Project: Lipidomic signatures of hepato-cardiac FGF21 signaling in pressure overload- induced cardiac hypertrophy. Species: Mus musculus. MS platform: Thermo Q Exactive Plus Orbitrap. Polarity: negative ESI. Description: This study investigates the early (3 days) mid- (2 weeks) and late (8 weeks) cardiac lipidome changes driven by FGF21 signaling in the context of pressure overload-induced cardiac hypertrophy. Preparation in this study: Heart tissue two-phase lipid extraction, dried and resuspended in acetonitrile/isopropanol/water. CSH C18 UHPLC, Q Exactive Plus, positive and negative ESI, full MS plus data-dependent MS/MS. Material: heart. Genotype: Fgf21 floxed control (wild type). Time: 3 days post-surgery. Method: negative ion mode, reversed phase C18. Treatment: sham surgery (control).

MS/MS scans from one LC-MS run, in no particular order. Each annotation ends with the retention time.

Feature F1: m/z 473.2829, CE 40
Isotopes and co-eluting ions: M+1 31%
+++ (above 40% of base peak):
473.2827 [C28H42O4P- (precursor)]
++ (10-40%):
205.1592 [C14H21O-]	457.2526
+ (below 10%):
78.0263	78.9573	115.9192	135.8770	155.1394	174.9543	189.1284 [C13H17O-]	443.2380
Result: Ion C28H42O4P-, likely [M-H]- of C28H43O4P; structure open. RT 1.20 min.
Structure candidates for C28H43O4P [M-H]-, most likely first: bis(2,4-ditert-butylphenyl) hydrogen phosphate, CC(C)(C)c1ccc(OP(=O)(O)Oc2ccc(C(C)(C)C)cc2C(C)(C)C)c(C(C)(C)C)c1 (0.44); bis(3,5-ditert-butyl-4-hydroxyphenyl)phosphinic acid, CC(C)(C)c1cc(P(=O)(O)c2cc(C(C)(C)C)c(O)c(C(C)(C)C)c2)cc(C(C)(C)C)c1O (0.11); bis(3,5-ditert-butylphenyl) hydrogen phosphate, CC(C)(C)c1cc(OP(=O)(O)Oc2cc(C(C)(C)C)cc(C(C)(C)C)c2)cc(C(C)(C)C)c1 (0.04); not listed (0.41)

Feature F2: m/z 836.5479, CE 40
+++ (above 40% of base peak):
78.9575	327.2333 [C22H31O2-]	776.5613
++ (10-40%):
152.9947 [C3H6O5P-]	283.2418	283.2684	419.2582 [C28H35O3-]	466.3297 [C23H49NO6P-]	749.5141
+ (below 10%):
59.0122	96.9682	168.0420 [C4H11NO4P-]	284.2692	328.2352	329.2473 [C22H33O2-]	377.2466 [C19H38O5P-]	437.2683	448.3209	836.5522 [C46H79NO10P- (precursor)]
Result: Ion C46H79NO10P-, likely [M-H]- of C46H80NO10P; structure open. RT 7.55 min.

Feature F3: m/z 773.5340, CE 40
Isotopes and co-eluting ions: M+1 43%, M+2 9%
+++ (above 40% of base peak):
279.2327 [C18H31O2-]	773.5363 [C42H78O10P- (precursor)]
++ (10-40%):
78.9575	152.9949 [C3H6O5P-]	283.2652	327.2336 [C22H31O2-]	328.2369
+ (below 10%):
96.9679	140.0104	171.0060 [C3H8O6P-]	255.2326	284.2454	307.2643 [C20H35O2-]	419.2560	462.2999	463.3016	511.3028
Result: Lipid: PG 18:0_18:2 (C42H79O10P, [M-H]-). RT 7.97 min.

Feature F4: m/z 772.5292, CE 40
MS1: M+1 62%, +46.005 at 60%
+++ (above 40% of base peak):
329.2491 [C22H33O2-]
++ (10-40%):
78.9574	460.2826 [C23H43NO6P-]	772.5334 [C45H75NO7P- (precursor)]
+ (below 10%):
140.0104	196.0367	375.2101 [C22H32O3P-]	400.7124	442.2843	590.1674
Result: Ion C45H75NO7P-, likely [M-H]- of C45H76NO7P; structure open. RT 7.15 min.

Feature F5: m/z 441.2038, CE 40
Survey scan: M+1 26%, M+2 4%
+++ (above 40% of base peak):
441.2036 [C24H29N2O6- (precursor)]
++ (10-40%):
254.1551 [C17H20NO-]
+ (below 10%):
50.9234	60.8875	72.0886	101.0594	120.1025 [C5H14NO2-]	196.1129 [C14H14N-]	278.1170	294.1501 [C19H20NO2-]	333.1739 [C22H23NO2-•]	348.1975 [C23H26NO2- (CH3NO4 lost)]	384.1318 [C20H20N2O6-•]
Result: C24H29N2O6- fits the precursor and fragments; [M-H]- of C24H30N2O6. Structure not assigned. RT 2.74 min.

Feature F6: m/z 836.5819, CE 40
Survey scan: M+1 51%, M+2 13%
+++ (above 40% of base peak):
78.9575	329.2493 [C22H33O2-]	776.5619 [C45H79NO7P- (C2H4O2 lost)]
++ (10-40%):
283.2653	303.2329 [C20H31O2-]	327.2337 [C22H31O2-]	464.3167
+ (below 10%):
59.0122	152.9948 [C3H6O5P-]	168.0430	224.0694	239.2396	285.2583	401.2448	419.2566 [C21H40O6P-]	437.2671	446.3036	490.3311	749.5102 [C43H74O8P- (C4H9NO lost)]
Result: Ion C47H83NO9P-, likely [M+HCOO]- of C46H82NO7P; structure open. RT 8.15 min.

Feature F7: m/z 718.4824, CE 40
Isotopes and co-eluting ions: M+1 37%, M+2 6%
+++ (above 40% of base peak):
327.2336 [C22H31O2-]	718.4839 [C41H69NO7P- (precursor)]
++ (10-40%):
68.9475	78.9574	283.2424 [C21H31-]	390.2422 [C19H37NO5P-]	408.2535 [C26H34NO3-]	549.6528	684.7673
+ (below 10%):
211.2063 [C14H27O-]	235.7707	448.8610
Result: Ion C41H69NO7P-, likely [M-H]- of C41H70NO7P; structure open. RT 5.87 min.

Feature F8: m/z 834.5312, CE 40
+++ (above 40% of base peak):
78.9575	327.2334 [C22H31O2-]	774.5463
++ (10-40%):
283.2405	464.3154
+ (below 10%):
59.0123	152.9947 [C3H6O5P-]	168.0420	224.0690 [C7H15NO5P-]	229.1957	239.2385 [C16H31O-]	419.2600	446.3041 [C23H45NO5P-]	747.4977 [C43H72O8P- (C3H5NO2 lost)]
Result: Ion formula C46H77NO10P-; adduct and structure open. RT 7.27 min.

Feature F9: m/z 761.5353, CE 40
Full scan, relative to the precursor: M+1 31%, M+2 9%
+++ (above 40% of base peak):
255.2340	281.2477 [C18H33O2-]	295.2642 [C19H35O2-]	761.5364 [C41H78O10P- (precursor)]
++ (10-40%):
78.9574	152.9949 [C3H6O5P-]	269.2510
+ (below 10%):
86.9479	140.1092	171.0056 [C3H8O6P-]
Result: PG 16:0_19:1, C41H79O10P, [M-H]-; phosphatidylglycerol (or its isomer BMP) by its class-specific fragments. RT 8.34 min.

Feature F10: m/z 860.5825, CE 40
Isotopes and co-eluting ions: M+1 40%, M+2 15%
+++ (above 40% of base peak):
78.9575	327.2341	800.5620 [C47H79NO7P- (C2H4O2 lost)]
++ (10-40%):
141.1508	152.9946	209.0698 [C10H11NO4-•]	261.7260	283.2421 [C21H31-]	357.3466	746.8643
Result: Lipid PC O-40:8 (C48H82NO7P, [M+HCOO]-); chains and positions are not fixed. RT 6.22 min.

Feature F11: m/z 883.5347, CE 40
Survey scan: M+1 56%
+++ (above 40% of base peak):
78.9575	883.5352 [C47H80O13P- (precursor)]
++ (10-40%):
96.9682	152.9949 [C3H6O5P-]	241.0120 [C6H10O8P-]	283.2637 [C18H35O2-]
+ (below 10%):
85.0125	145.0009	203.1797 [C15H23-]	226.8324	289.0375	297.0410 [C16H9O6-]	301.2174 [C20H29O2-]	348.3813	396.9708	419.2564 [C21H40O6P-]	476.4237	581.3123	584.0606
Result: PI 18:0_20:5, C47H81O13P, [M-H]-; phosphatidylinositol by its class-specific fragments. RT 5.78 min.

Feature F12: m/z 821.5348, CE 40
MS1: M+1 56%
+++ (above 40% of base peak):
327.2328 [C22H31O2-]	821.5350 [C46H78O10P- (precursor)]
++ (10-40%):
78.9574	152.9946	283.2641 [C18H35O2-]
+ (below 10%):
57.9879	59.0121	107.8716	108.0360	171.0053 [C3H8O6P-]	308.7257	700.4000
Result: Fragments are those of a phosphatidylglycerol (or its isomer BMP). Mass fits PG 18:0_22:6, C46H79O10P, as [M-H]-. RT 6.93 min.

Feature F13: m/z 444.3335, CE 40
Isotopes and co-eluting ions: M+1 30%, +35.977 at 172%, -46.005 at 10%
+++ (above 40% of base peak):
255.2332 [C16H31O2-]
+ (below 10%):
52.0007	80.9835 [HO5-]	434.2493
Result: Ion formula C24H46NO6-; adduct and structure open. RT 1.25 min.

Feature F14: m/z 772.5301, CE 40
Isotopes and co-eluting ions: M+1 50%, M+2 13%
+++ (above 40% of base peak):
327.2336 [C22H31O2-]
++ (10-40%):
78.9575	283.2432 [C21H31-]	462.2998	772.5306 [C45H75NO7P- (precursor)]
+ (below 10%):
59.0123	140.0107 [C2H7NO4P-]	163.0155	196.0372 [C5H11NO5P-]	229.1965 [C17H25-]	265.2533	444.2910
Result: Ion formula C45H75NO7P-; adduct and structure open. RT 8.22 min.

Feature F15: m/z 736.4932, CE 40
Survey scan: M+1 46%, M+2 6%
+++ (above 40% of base peak):
255.2334 [C16H31O2-]	301.2169 [C20H29O2-]
++ (10-40%):
78.9573	257.2278 [C19H29-]	736.4954 [C41H71NO8P- (precursor)]
+ (below 10%):
80.0991	117.8878	303.2343	452.2786 [C21H43NO7P-]	653.6541
Result: Ion C41H71NO8P-, likely [M-H]- of C41H72NO8P; structure open. RT 6.13 min.

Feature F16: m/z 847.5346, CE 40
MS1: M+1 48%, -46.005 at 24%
+++ (above 40% of base peak):
78.9574	847.5392 [C44H80O13P- (precursor)]
++ (10-40%):
152.9952 [C3H6O5P-]	241.0125 [C6H10O8P-]	269.2487 [C17H33O2-]	279.2331 [C18H31O2-]	327.2351	328.2371
+ (below 10%):
77.0656	96.9681	107.9236	173.1572	219.8511	281.2478 [C18H33O2-]	367.2390	732.7957
Result: PI 17:0_18:2, C44H81O13P, [M-H]-; phosphatidylinositol by its class-specific fragments. RT 6.33 min.

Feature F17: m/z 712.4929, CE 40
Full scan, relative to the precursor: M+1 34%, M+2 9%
+++ (above 40% of base peak):
253.2179 [C16H29O2-]	279.2325 [C18H31O2-]
++ (10-40%):
78.9574	712.4957 [C39H71NO8P- (precursor)]
+ (below 10%):
51.9321	71.0627	77.9015	206.2158	338.2835 [C17H41NO3P-]	345.9878	350.9829	450.2642	451.5109	493.9286	617.0032
Result: Ion C39H71NO8P-, likely [M-H]- of C39H72NO8P; structure open. Likely class: Glycerophospholipids. RT 6.07 min.

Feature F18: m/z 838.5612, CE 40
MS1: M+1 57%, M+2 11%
+++ (above 40% of base peak):
241.2182	329.2487 [C22H33O2-]	778.5397 [C44H77NO8P- (C2H4O2 lost)]
++ (10-40%):
78.9576
+ (below 10%):
80.0075	160.1801	192.1858	263.2389	267.2344	532.0670
Result: phosphatidylcholine; PC 15:0_22:5; C45H80NO8P; [M+HCOO]-. RT 6.15 min.

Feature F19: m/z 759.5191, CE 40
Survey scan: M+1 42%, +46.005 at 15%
+++ (above 40% of base peak):
269.2490 [C17H33O2-]	279.2336 [C18H31O2-]	759.5217 [C41H76O10P- (precursor)]
++ (10-40%):
71.0911	78.9576	152.9947 [C3H6O5P-]	293.2498
Result: phosphatidylglycerol (or its isomer BMP); PG 17:0_18:2; C41H77O10P; [M-H]-. RT 6.82 min.

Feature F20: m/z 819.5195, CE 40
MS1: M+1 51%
+++ (above 40% of base peak):
281.2486 [C18H33O2-]	327.2334 [C22H31O2-]
++ (10-40%):
283.2442	819.5241 [C46H76O10P- (precursor)]
+ (below 10%):
78.9573	96.8776	122.1442	150.9575	152.9938	279.2322 [C18H31O2-]	288.7589	303.7664	329.2488 [C22H33O2-]	347.8263	436.4977	747.1010
Result: Ion C46H76O10P-, likely [M-H]- of C46H77O10P; structure open. RT 4.59 min.

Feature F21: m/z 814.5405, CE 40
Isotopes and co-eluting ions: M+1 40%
+++ (above 40% of base peak):
307.2646 [C20H35O2-]	327.2334 [C22H31O2-]
++ (10-40%):
78.9575	283.2436 [C21H31-]	504.3109 [C32H42NO4-]	814.5450 [C47H77NO8P- (precursor)]
+ (below 10%):
68.9237	176.9997	274.7013	362.1138	418.2313	667.1067
Result: Ion C47H77NO8P-, likely [M-H]- of C47H78NO8P; structure open. RT 7.67 min.

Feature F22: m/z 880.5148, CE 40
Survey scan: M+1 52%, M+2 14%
+++ (above 40% of base peak):
78.9575	152.9948 [C3H6O5P-]	329.2493 [C22H33O2-]	465.2426 [C32H33O3-]	793.4814 [C47H70O8P- (C3H5NO2 lost)]
++ (10-40%):
115.9194	327.2333 [C22H31O2-]	483.2507 [C25H40O7P-]
+ (below 10%):
315.9026	357.1483 [C24H21O3-]	369.4468	497.2532	850.1168	854.8570
Result: phosphatidylserine; PS 22:5_22:6; C50H76NO10P; [M-H]-. RT 4.22 min.
